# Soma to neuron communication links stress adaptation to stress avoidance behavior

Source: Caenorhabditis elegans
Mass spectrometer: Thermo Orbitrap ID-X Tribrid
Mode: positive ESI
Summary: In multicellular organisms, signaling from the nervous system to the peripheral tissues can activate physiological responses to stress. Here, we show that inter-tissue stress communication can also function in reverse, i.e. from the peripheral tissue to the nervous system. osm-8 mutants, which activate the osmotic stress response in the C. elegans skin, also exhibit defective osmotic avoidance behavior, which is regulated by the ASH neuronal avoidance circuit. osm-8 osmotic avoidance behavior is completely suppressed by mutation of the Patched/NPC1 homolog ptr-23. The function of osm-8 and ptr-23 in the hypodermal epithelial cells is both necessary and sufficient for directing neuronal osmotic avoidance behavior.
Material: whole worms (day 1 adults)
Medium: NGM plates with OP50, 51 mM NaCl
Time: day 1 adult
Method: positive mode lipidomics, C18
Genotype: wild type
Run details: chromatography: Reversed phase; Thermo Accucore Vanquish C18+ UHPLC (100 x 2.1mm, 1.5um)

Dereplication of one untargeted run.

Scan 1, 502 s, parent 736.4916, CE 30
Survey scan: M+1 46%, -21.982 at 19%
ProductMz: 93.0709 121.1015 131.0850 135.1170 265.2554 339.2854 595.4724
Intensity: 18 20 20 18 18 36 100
label: - [C9H13+] [C10H11+] [C10H15+] - - [C39H63O4+ (loss of C2H8NO4P)]
Which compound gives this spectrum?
phosphatidylethanolamine; PE 36:6; C41H70NO8P; [M+H]+. Only the total of carbons and double bonds is known.

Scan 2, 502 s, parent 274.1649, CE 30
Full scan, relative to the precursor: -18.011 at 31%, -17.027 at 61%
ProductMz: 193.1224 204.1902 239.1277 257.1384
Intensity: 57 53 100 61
label: [C12H17O2+ (loss of CH7NO3)] - [C13H19O4+ (loss of H2O + NH3)] [C13H21O5+ (loss of NH3)]
What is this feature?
Ion formula C13H24NO5+; adduct and structure open. (p = 0.98)

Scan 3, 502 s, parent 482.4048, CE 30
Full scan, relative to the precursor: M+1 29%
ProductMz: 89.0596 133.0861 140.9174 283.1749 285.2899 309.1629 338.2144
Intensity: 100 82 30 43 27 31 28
label: - - - [C12H27O7+ (loss of C13H29N)] - - -
Which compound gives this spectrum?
Ion C25H56NO7+, likely [M+NH4]+ of C25H52O7; structure open. Class: Organooxygen compounds. (p = 0.94).
Structure candidates for C25H52O7 [M+NH4]+, most likely first: CCCCCCCCCCCCCOCCOCCOCCOCCOCCOCCO 0.30 | CCCCCCCCCCCC(C)OCCOCCOCCOCCOCCOCCO (in silico) 0.04 | CC(C)CCCCCCCCCCOCCOCCOCCOCCOCCOCCO 0.03 | none of these 0.63
